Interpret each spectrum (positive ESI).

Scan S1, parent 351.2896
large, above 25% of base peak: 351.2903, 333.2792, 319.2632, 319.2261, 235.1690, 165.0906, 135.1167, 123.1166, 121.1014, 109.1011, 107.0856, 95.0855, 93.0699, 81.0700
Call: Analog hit: FA 18:2 | [M+H-H2O]+ | delta +88.0524 | +C4H8O2. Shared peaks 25, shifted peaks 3. That gives C22H39O3+. The link is tentative. RT = 672 s.
Peaks: 81.0700 = C6H9+; 93.0699 = C7H9+; 95.0855 = C7H11+; 107.0856 = C8H11+; 109.1011 = C8H13+; 121.1014 = C9H13+; 123.1166 = C9H15+; 135.1167 = C10H15+; 235.1690 = C15H23O2+; 333.2792 = C22H37O2+ (loss of H2O); 351.2903 = C22H39O3+ (precursor)

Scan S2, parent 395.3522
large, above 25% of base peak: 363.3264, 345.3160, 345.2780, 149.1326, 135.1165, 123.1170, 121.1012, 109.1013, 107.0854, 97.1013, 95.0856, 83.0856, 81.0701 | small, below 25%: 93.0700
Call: The ion is C25H47O3+. RT = 675 s.
Peaks: 81.0701 = C6H9+; 83.0856 = C6H11+; 93.0700 = C7H9+; 95.0856 = C7H11+; 97.1013 = C7H13+; 107.0854 = C8H11+; 109.1013 = C8H13+; 121.1012 = C9H13+; 123.1170 = C9H15+; 135.1165 = C10H15+; 149.1326 = C11H17+; 345.3160 = C24H41O+ (loss of CH6O2); 363.3264 = C24H43O2+ (loss of CH4O)

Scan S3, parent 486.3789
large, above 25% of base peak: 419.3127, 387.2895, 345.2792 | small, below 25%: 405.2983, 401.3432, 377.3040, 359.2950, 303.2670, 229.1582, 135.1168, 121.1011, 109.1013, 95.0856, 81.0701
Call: C27H52NO6+; most likely C27H48O6 as [M+NH4]+. No structure assigned. RT = 681 s.
Peaks: 81.0701 = C6H9+; 95.0856 = C7H11+; 109.1013 = C8H13+; 121.1011 = C9H13+; 135.1168 = C10H15+; 229.1582 = C16H21O+; 359.2950 = C24H39O2+; 377.3040 = C24H41O3+; 387.2895 = C25H39O3+ (loss of C2H13NO3); 405.2983 = C25H41O4+ (loss of C2H11NO2)

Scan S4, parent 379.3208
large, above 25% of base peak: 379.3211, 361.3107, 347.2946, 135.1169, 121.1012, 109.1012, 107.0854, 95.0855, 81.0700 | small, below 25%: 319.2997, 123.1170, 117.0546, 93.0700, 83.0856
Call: The ion is C24H43O3+. RT = 683 s.
Peaks: 81.0700 = C6H9+; 83.0856 = C6H11+; 93.0700 = C7H9+; 95.0855 = C7H11+; 107.0854 = C8H11+; 109.1012 = C8H13+; 117.0546 = C5H9O3+; 121.1012 = C9H13+; 123.1170 = C9H15+; 135.1169 = C10H15+; 319.2997 = C22H39O+ (loss of C2H4O2); 347.2946 = C23H39O2+ (loss of CH4O); 361.3107 = C24H41O2+ (loss of H2O); 379.3211 = C24H43O3+ (precursor)

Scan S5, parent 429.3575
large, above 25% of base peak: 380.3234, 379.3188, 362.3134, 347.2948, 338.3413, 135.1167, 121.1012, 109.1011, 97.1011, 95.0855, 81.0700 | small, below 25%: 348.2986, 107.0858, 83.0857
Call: C25H49O5+; most likely C25H48O5 as [M+H]+. No structure assigned. RT = 688 s.
Peaks: 81.0700 = C6H9+; 83.0857 = C6H11+; 95.0855 = C7H11+; 97.1011 = C7H13+; 107.0858 = C8H11+; 109.1011 = C8H13+; 121.1012 = C9H13+; 135.1167 = C10H15+; 347.2948 = C23H39O2+ (loss of C2H10O3)

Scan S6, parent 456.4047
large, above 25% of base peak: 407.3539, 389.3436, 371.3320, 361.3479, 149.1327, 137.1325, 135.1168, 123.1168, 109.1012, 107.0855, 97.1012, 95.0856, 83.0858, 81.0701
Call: C27H54NO4+; most likely C27H50O4 as [M+NH4]+. No structure assigned. RT = 688 s.
Peaks: 81.0701 = C6H9+; 83.0858 = C6H11+; 95.0856 = C7H11+; 97.1012 = C7H13+; 107.0855 = C8H11+; 109.1012 = C8H13+; 123.1168 = C9H15+; 135.1168 = C10H15+; 137.1325 = C10H17+; 149.1327 = C11H17+; 361.3479 = C25H45O+ (loss of C2H9NO3); 371.3320 = C26H43O+ (loss of CH11NO3)

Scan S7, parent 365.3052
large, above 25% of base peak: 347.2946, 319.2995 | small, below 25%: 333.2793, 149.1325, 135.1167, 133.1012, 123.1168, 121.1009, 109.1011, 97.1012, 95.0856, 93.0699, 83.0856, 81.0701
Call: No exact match. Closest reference: bempedoic acid, CC(C)(CCCCCC(O)CCCCCC(C)(C)C(=O)O)C(=O)O ([M+H-2H2O]+ 309.2424), shifted by +56.0626 (+C4H8). 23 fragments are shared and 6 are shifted. Ion formula C23H41O3+. Treat the relationship as a lead only. RT = 689 s.
Peaks: 81.0701 = C6H9+; 83.0856 = C6H11+; 93.0699 = C7H9+; 95.0856 = C7H11+; 97.1012 = C7H13+; 109.1011 = C8H13+; 121.1009 = C9H13+; 123.1168 = C9H15+; 135.1167 = C10H15+; 149.1325 = C11H17+; 319.2995 = C22H39O+ (loss of CH2O2); 347.2946 = C23H39O2+ (loss of H2O)

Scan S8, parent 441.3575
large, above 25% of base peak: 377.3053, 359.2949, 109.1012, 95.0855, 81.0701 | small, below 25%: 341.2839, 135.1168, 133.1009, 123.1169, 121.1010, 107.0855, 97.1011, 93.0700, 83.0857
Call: C26H49O5+; most likely C26H48O5 as [M+H]+. No structure assigned. RT = 690 s.
Peaks: 81.0701 = C6H9+; 83.0857 = C6H11+; 93.0700 = C7H9+; 95.0855 = C7H11+; 97.1011 = C7H13+; 107.0855 = C8H11+; 109.1012 = C8H13+; 121.1010 = C9H13+; 123.1169 = C9H15+; 133.1009 = C10H13+; 135.1168 = C10H15+; 341.2839 = C24H37O+; 359.2949 = C24H39O2+ (loss of C2H10O3); 377.3053 = C24H41O3+ (loss of C2H8O2)

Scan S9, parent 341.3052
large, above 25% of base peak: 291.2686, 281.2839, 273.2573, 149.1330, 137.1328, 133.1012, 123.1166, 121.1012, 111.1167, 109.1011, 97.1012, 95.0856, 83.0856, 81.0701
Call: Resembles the [M+H]+ spectrum of Methyl 12-hydroxyoctadecanoate (CCCCCCC(O)CCCCCCCCCCC(=O)OC, m/z 315.2894); the precursor differs by +C2H2. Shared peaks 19, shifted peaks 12. Likely C21H40O3, observed as [M+H]+. The formula is firmer than the structure. RT = 690 s.
Peaks: 81.0701 = C6H9+; 83.0856 = C6H11+; 95.0856 = C7H11+; 97.1012 = C7H13+; 109.1011 = C8H13+; 111.1167 = C8H15+; 121.1012 = C9H13+; 123.1166 = C9H15+; 133.1012 = C10H13+; 137.1328 = C10H17+; 149.1330 = C11H17+; 273.2573 = C20H33+ (loss of CH8O3); 291.2686 = C20H35O+ (loss of CH6O2)

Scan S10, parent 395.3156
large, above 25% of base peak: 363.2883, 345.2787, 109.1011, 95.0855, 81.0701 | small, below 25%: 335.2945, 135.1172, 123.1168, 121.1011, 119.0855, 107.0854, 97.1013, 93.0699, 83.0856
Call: The ion is C24H43O4+. RT = 693 s.
Peaks: 81.0701 = C6H9+; 83.0856 = C6H11+; 93.0699 = C7H9+; 95.0855 = C7H11+; 97.1013 = C7H13+; 107.0854 = C8H11+; 109.1011 = C8H13+; 119.0855 = C9H11+; 121.1011 = C9H13+; 123.1168 = C9H15+; 135.1172 = C10H15+; 335.2945 = C22H39O2+ (loss of C2H4O2); 345.2787 = C23H37O2+ (loss of CH6O2); 363.2883 = C23H39O3+ (loss of CH4O)

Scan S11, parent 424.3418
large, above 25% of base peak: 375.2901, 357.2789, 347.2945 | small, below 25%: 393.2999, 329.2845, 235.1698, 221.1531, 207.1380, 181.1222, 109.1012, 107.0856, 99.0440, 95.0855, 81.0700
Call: The ion is C25H46NO4+. RT = 694 s.
Peaks: 81.0700 = C6H9+; 95.0855 = C7H11+; 99.0440 = C5H7O2+; 107.0856 = C8H11+; 109.1012 = C8H13+; 181.1222 = C11H17O2+; 207.1380 = C13H19O2+; 221.1531 = C14H21O2+; 235.1698 = C15H23O2+; 329.2845 = C23H37O+ (loss of C2H9NO3); 347.2945 = C23H39O2+ (loss of C2H7NO2); 357.2789 = C24H37O2+ (loss of CH9NO2); 375.2901 = C24H39O3+ (loss of CH7NO); 393.2999 = C24H41O4+ (loss of CH5N)

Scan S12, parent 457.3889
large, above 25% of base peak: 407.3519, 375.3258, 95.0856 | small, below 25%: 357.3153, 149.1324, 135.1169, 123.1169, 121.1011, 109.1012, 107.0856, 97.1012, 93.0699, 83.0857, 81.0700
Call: C27H53O5+; most likely C27H52O5 as [M+H]+. No structure assigned. Class: Fatty Acyls. RT = 702 s.
Peaks: 81.0700 = C6H9+; 83.0857 = C6H11+; 93.0699 = C7H9+; 95.0856 = C7H11+; 97.1012 = C7H13+; 107.0856 = C8H11+; 109.1012 = C8H13+; 121.1011 = C9H13+; 123.1169 = C9H15+; 135.1169 = C10H15+; 149.1324 = C11H17+; 357.3153 = C25H41O+; 375.3258 = C25H43O2+ (loss of C2H10O3); 407.3519 = C26H47O3+ (loss of CH6O2)

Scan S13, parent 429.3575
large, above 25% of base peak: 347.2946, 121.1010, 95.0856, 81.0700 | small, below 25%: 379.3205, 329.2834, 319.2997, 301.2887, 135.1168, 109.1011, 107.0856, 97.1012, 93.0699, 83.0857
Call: C25H49O5+; most likely C25H48O5 as [M+H]+. No structure assigned. RT = 708 s.
Peaks: 81.0700 = C6H9+; 83.0857 = C6H11+; 93.0699 = C7H9+; 95.0856 = C7H11+; 97.1012 = C7H13+; 107.0856 = C8H11+; 109.1011 = C8H13+; 121.1010 = C9H13+; 135.1168 = C10H15+; 301.2887 = C22H37+; 319.2997 = C22H39O+; 329.2834 = C23H37O+; 347.2946 = C23H39O2+ (loss of C2H10O3); 379.3205 = C24H43O3+ (loss of CH6O2)

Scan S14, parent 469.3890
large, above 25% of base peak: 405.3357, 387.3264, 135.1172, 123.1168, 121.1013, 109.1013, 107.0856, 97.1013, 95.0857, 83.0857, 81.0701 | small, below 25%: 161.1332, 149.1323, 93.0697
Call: Ion formula probably C28H53O5+. This ion alone may not settle the call. RT = 714 s.
Peaks: 81.0701 = C6H9+; 83.0857 = C6H11+; 93.0697 = C7H9+; 95.0857 = C7H11+; 97.1013 = C7H13+; 107.0856 = C8H11+; 109.1013 = C8H13+; 121.1013 = C9H13+; 123.1168 = C9H15+; 135.1172 = C10H15+; 149.1323 = C11H17+; 161.1332 = C12H17+; 387.3264 = C26H43O2+ (loss of C2H10O3); 405.3357 = C26H45O3+ (loss of C2H8O2)

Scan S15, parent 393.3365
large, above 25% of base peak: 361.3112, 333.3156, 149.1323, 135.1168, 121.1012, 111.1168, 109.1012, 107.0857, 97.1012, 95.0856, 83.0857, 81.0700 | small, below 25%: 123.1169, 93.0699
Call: The ion is C25H45O3+. RT = 720 s.
Peaks: 81.0700 = C6H9+; 83.0857 = C6H11+; 93.0699 = C7H9+; 95.0856 = C7H11+; 97.1012 = C7H13+; 107.0857 = C8H11+; 109.1012 = C8H13+; 111.1168 = C8H15+; 121.1012 = C9H13+; 123.1169 = C9H15+; 135.1168 = C10H15+; 149.1323 = C11H17+; 333.3156 = C23H41O+ (loss of C2H4O2); 361.3112 = C24H41O2+ (loss of CH4O)

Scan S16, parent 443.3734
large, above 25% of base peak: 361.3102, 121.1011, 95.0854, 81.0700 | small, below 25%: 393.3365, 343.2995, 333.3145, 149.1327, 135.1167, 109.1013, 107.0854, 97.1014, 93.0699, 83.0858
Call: C26H51O5+; most likely C26H50O5 as [M+H]+. No structure assigned. RT = 723 s.
Peaks: 81.0700 = C6H9+; 83.0858 = C6H11+; 93.0699 = C7H9+; 95.0854 = C7H11+; 97.1014 = C7H13+; 107.0854 = C8H11+; 109.1013 = C8H13+; 121.1011 = C9H13+; 135.1167 = C10H15+; 149.1327 = C11H17+; 333.3145 = C23H41O+; 343.2995 = C24H39O+; 361.3102 = C24H41O2+ (loss of C2H10O3); 393.3365 = C25H45O3+ (loss of CH6O2)

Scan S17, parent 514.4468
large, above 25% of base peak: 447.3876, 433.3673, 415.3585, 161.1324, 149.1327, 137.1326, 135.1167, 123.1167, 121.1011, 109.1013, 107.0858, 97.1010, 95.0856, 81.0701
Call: The ion is C30H60NO5+. RT = 724 s.
Peaks: 81.0701 = C6H9+; 95.0856 = C7H11+; 97.1010 = C7H13+; 107.0858 = C8H11+; 109.1013 = C8H13+; 121.1011 = C9H13+; 123.1167 = C9H15+; 135.1167 = C10H15+; 137.1326 = C10H17+; 149.1327 = C11H17+; 161.1324 = C12H17+; 415.3585 = C28H47O2+ (loss of C2H13NO3); 433.3673 = C28H49O3+ (loss of C2H11NO2)

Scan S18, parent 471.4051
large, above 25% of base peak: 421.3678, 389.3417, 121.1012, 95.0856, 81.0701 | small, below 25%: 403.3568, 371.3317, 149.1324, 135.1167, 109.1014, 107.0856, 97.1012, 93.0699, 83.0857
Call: Ion formula probably C28H55O5+. RT = 724 s.
Peaks: 81.0701 = C6H9+; 83.0857 = C6H11+; 93.0699 = C7H9+; 95.0856 = C7H11+; 97.1012 = C7H13+; 107.0856 = C8H11+; 109.1014 = C8H13+; 121.1012 = C9H13+; 135.1167 = C10H15+; 149.1324 = C11H17+; 371.3317 = C26H43O+; 389.3417 = C26H45O2+ (loss of C2H10O3); 403.3568 = C27H47O2+ (loss of CH8O3); 421.3678 = C27H49O3+ (loss of CH6O2)

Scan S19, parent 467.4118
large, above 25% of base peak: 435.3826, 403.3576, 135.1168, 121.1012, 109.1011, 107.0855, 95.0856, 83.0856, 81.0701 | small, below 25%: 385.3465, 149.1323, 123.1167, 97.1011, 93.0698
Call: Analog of MG 24:1; mass difference +26.0157, +C2H2. (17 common, 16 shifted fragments) Likely C29H54O4, observed as [M+H]+. The link is tentative. RT = 726 s.
Peaks: 81.0701 = C6H9+; 83.0856 = C6H11+; 93.0698 = C7H9+; 95.0856 = C7H11+; 97.1011 = C7H13+; 107.0855 = C8H11+; 109.1011 = C8H13+; 121.1012 = C9H13+; 123.1167 = C9H15+; 135.1168 = C10H15+; 149.1323 = C11H17+

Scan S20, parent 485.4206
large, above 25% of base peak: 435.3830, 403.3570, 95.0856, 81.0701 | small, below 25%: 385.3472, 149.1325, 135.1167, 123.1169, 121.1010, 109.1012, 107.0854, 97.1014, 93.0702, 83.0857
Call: C29H57O5+; most likely C29H56O5 as [M+H]+. No structure assigned. RT = 734 s.
Peaks: 81.0701 = C6H9+; 83.0857 = C6H11+; 93.0702 = C7H9+; 95.0856 = C7H11+; 97.1014 = C7H13+; 107.0854 = C8H11+; 109.1012 = C8H13+; 121.1010 = C9H13+; 123.1169 = C9H15+; 135.1167 = C10H15+; 149.1325 = C11H17+; 385.3472 = C27H45O+; 403.3570 = C27H47O2+ (loss of C2H10O3); 435.3830 = C28H51O3+ (loss of CH6O2)

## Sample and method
Source given for the study: environmental samples
MS platform: Q Exactive
Material: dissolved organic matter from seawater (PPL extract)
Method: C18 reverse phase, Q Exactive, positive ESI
Extract: solid phase extraction (PPL), methanol
Dataset: Lab ETNP 2017 and 2018
Accession: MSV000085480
